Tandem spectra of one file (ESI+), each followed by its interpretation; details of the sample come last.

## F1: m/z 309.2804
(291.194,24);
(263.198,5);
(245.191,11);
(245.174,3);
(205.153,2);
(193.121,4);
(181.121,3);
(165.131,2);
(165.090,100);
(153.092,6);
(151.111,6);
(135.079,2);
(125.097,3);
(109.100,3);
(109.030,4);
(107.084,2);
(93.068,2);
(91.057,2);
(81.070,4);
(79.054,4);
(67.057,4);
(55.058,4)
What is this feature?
Unassigned. It comes off at 29.6 min.

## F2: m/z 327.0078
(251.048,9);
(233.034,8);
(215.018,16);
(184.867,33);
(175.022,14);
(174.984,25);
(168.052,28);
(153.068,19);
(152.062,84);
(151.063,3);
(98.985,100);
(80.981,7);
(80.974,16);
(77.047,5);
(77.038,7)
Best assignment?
No annotation. It comes off at 29.7 min.

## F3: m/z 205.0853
(189.104,6);
(149.136,29);
(149.023,100) "C8H5O3+";
(135.118,9);
(121.103,22);
(121.027,9);
(115.053,13) "C9H7+";
(109.032,25);
(107.087,12);
(87.044,78) "C4H7O2+";
(84.961,4);
(84.046,11);
(79.058,20);
(77.040,11) "C6H5+";
(71.014,14) "C3H3O2+";
(67.059,10);
(65.040,16);
(57.072,3);
(55.938,12);
(55.059,3)
Annotation?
The ion is C12H13O3+. (p = 0.90). It comes off at 29.8 min.

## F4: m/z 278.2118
(219.173,100) "C15H23O+";
(203.143,13) "C14H19O+";
(163.111,14);
(135.114,4);
(135.083,3);
(133.101,8) "C10H13+";
(57.075,7)
What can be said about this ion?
The ion is C17H28NO2+. Class: Benzene and substituted derivatives. (p = 0.99). It comes off at 30.3 min.

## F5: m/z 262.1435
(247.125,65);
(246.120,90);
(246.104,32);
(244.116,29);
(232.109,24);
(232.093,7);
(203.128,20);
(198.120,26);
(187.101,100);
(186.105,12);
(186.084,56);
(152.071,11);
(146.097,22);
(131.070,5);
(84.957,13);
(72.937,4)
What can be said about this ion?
Not annotated. It comes off at 30.5 min.

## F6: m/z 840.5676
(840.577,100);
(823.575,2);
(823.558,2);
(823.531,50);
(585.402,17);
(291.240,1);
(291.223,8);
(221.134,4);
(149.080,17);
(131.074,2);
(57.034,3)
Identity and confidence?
No confident match or formula. It comes off at 30.5 min.

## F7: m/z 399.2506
(399.253,60) "precursor";
(299.160,59) "C12H28O6P+";
(255.194,3);
(243.104,4);
(199.073,100) "C6H16O5P+";
(175.018,4);
(143.010,14) "C2H8O5P+";
(129.053,3);
(101.096,18) "C6H13O+";
(101.067,5);
(98.986,9);
(83.089,8);
(71.090,2);
(57.073,18);
(55.058,14)
Which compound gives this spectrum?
The ion is C18H40O7P+. (p = 1.00). It comes off at 30.6 min.

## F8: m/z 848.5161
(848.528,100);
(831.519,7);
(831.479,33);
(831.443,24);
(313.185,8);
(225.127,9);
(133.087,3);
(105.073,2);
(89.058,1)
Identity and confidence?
Not annotated. It comes off at 30.9 min.

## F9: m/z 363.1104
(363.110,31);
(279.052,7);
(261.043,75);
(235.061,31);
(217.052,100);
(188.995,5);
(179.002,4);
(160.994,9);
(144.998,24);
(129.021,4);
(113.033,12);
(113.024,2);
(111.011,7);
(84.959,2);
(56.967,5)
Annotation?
No confident match or formula. It comes off at 31.0 min.

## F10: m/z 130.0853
(103.054,41);
(84.084,6);
(84.044,100) "C4H6NO+";
(77.038,54) "C6H5+";
(63.031,4);
(60.987,7);
(57.075,5);
(57.058,4);
(56.968,3);
(56.052,26);
(55.057,9);
(55.025,6);
(51.029,30)
What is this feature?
C6H12NO2+; most likely C6H11NO2 as [M+H]+. No structure assigned. (p = 0.91). It comes off at 31.2 min.

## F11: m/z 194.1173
(194.117,20) "precursor";
(138.052,3);
(135.045,100) "C8H7O2+";
(120.083,2);
(107.049,60) "C7H7O+";
(89.038,3);
(79.057,12);
(77.042,43);
(69.036,4);
(58.066,8) "C3H8N+";
(51.023,9) "C4H3+"
Best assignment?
The ion is C11H16NO2+. (p = 1.00). It comes off at 31.2 min.

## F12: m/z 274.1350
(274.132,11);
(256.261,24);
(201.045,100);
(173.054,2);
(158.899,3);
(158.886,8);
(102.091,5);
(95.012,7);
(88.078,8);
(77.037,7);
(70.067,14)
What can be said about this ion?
Unknown. It comes off at 31.3 min.

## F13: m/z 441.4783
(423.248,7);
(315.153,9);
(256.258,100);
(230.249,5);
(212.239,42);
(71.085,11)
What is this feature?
No annotation. It comes off at 31.6 min.

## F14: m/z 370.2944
(227.129,100) "C12H19O4+";
(165.090,60) "C10H13O2+";
(139.075,9) "C8H11O2+";
(133.083,18);
(131.078,9);
(127.150,4);
(121.064,64) "C8H9O+";
(93.076,17);
(93.067,4);
(89.060,11);
(85.104,4);
(71.086,23) "C5H11+"
Which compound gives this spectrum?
C21H40NO4+; most likely C21H36O4 as [M+NH4]+. No structure assigned. (p = 0.96). It comes off at 31.8 min.
Possible structures for C21H36O4 [M+NH4]+ (probability): CCCCCCC(C)(C)c1ccc(OCCOCCOCCO)cc1 0.29; other 0.71

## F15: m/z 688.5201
(688.521,100) "precursor";
(671.511,6);
(503.306,41) "C22H47O12+";
(459.266,4);
(430.079,2);
(415.232,3);
(309.190,1);
(221.137,3);
(177.111,9);
(133.086,9) "C6H13O3+";
(89.060,6) "C4H9O2+"
Identity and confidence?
C34H74NO12+; most likely C34H70O12 as [M+NH4]+. No structure assigned. (p = 0.92). It comes off at 32.0 min.
Possible structures for C34H70O12 [M+NH4]+ (probability): CCCCCCCCCCCCOCCOCCOCCOCCOCCOCCOCCOCCOCCOCCOCCO 0.15; CCCCCCCCCCC(C)OCCOCCOCCOCCOCCOCCOCCOCCOCCOCCOCCO (in silico) 0.05; other 0.80

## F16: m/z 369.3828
(369.383,77) "precursor";
(351.208,2);
(324.325,100) "C21H42NO+";
(240.839,7);
(239.164,7);
(196.089,4);
(151.011,4);
(147.111,5);
(57.068,2)
Which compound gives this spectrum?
The ion is C23H49N2O+. (p = 0.95). It comes off at 32.0 min.
Possible structures for C23H48N2O [M+H]+ (probability): Stearamidopropyl dimethylamine, CCCCCCCCCCCCCCCCCC(=O)NCCCN(C)C 0.30; N-[3-(dimethylamino)propyl]-16-methylheptadecanamide, CC(C)CCCCCCCCCCCCCCC(=O)NCCCN(C)C 0.29; N-[1-(dimethylamino)propan-2-yl]octadecanamide, CCCCCCCCCCCCCCCCCC(=O)NC(C)CN(C)C 0.07; other 0.34

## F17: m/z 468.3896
(451.377,7);
(451.336,5);
(283.175,100) "C12H27O7+";
(239.160,3);
(195.123,14) "C8H19O5+";
(177.114,11);
(133.084,33);
(89.062,18)
What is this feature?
C24H54NO7+; most likely C24H50O7 as [M+NH4]+. No structure assigned. Class: Organooxygen compounds. (p = 0.95). It comes off at 32.2 min.
Possible structures for C24H50O7 [M+NH4]+ (probability): Hexaethylene glycol monododecyl ether, CCCCCCCCCCCCOCCOCCOCCOCCOCCOCCO 0.45; CCCCCCCCCCC(C)OCCOCCOCCOCCOCCOCCO (in silico) 0.04; CCCCCCCC(CCCC)OCCOCCOCCOCCOCCOCCO 0.03; other 0.48

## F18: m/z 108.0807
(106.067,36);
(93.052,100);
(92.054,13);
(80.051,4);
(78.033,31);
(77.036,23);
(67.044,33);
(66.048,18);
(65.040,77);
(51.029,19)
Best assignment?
Unknown. It comes off at 32.5 min.

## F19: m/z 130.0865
(128.054,6);
(103.051,33);
(84.044,78) "C4H6NO+";
(77.038,100) "C6H5+";
(74.020,5);
(72.939,10);
(63.026,4);
(56.053,70);
(55.018,8) "C3H3O+";
(51.026,42);
(50.021,10)
Identity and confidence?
C6H12NO2+; most likely C6H11NO2 as [M+H]+. No structure assigned. (p = 0.93). It comes off at 32.5 min.

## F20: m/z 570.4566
(570.459,82) "precursor";
(553.439,11);
(371.229,100) "C16H35O9+";
(327.199,7) "C14H31O8+";
(311.292,3);
(309.192,2);
(283.168,9);
(265.162,5);
(239.144,3);
(221.138,6) "C10H21O5+";
(177.113,13) "C8H17O4+";
(175.088,3);
(133.086,29) "C6H13O3+";
(89.060,21) "C4H9O2+"
Annotation?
C29H64NO9+; most likely C29H60O9 as [M+NH4]+. No structure assigned. (p = 0.95). It comes off at 33.0 min.
Possible structures for C29H60O9 [M+NH4]+ (probability): CCCCCCCCCCCC(C)OCCOCCOCCOCCOCCOCCOCCOCCO 0.23; CCCCCCCCCCCCCOCCOCCOCCOCCOCCOCCOCCOCCO 0.06; CCCCCCC(CCCCCC)OCCOCCOCCOCCOCCOCCOCCOCCO (in silico) 0.03; other 0.68

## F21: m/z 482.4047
(482.403,14) "precursor";
(465.387,14);
(283.176,100) "C12H27O7+";
(265.156,4);
(239.149,3);
(177.113,14);
(133.085,23);
(89.061,25)
What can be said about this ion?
C25H56NO7+; most likely C25H52O7 as [M+NH4]+. No structure assigned. (p = 0.94). It comes off at 33.1 min.
Possible structures for C25H52O7 [M+NH4]+ (probability): CCCCCCCCCCCCCOCCOCCOCCOCCOCCOCCO 0.22; CCCCCCCCCCCC(C)OCCOCCOCCOCCOCCOCCO (in silico) 0.10; other 0.68

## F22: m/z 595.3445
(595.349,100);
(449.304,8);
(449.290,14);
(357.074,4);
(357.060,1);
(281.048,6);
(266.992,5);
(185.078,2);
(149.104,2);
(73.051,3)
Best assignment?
Unknown. It comes off at 33.5 min.

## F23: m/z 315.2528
(185.116,100) "C10H17O3+";
(139.117,26);
(139.110,35);
(121.104,36);
(97.103,36);
(95.086,54) "C7H11+";
(81.069,10) "C6H9+";
(69.078,12);
(69.070,12) "C5H9+";
(67.060,6);
(55.058,16)
Annotation?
C18H35O4+; most likely C18H34O4 as [M+H]+. No structure assigned. (p = 0.98). It comes off at 33.7 min.
Possible structures for C18H34O4 [M+H]+ (probability): Dibutyl sebacate, CCCCOC(=O)CCCCCCCCC(=O)OCCCC 0.30; 10-octoxy-10-oxodecanoic acid, CCCCCCCCOC(=O)CCCCCCCCC(=O)O 0.05; other 0.65

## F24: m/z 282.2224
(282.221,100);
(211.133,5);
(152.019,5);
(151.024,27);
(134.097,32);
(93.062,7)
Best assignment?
Unassigned. It comes off at 34.1 min.

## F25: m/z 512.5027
(512.504,100) "precursor";
(510.875,1);
(311.299,3);
(284.296,2) "C18H38NO+";
(283.263,54) "C18H35O2+";
(274.276,4);
(256.264,48) "C16H34NO+";
(255.234,1);
(228.232,3) "C14H30NO+";
(102.092,1);
(88.076,2)
What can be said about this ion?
The ion is C32H66NO3+. (p = 0.99). It comes off at 34.5 min.

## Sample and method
Source given for the study: vinegar
Acquired on: Agilent 5977B,  TripleTOF5600
Material: commercial vinegar
Project: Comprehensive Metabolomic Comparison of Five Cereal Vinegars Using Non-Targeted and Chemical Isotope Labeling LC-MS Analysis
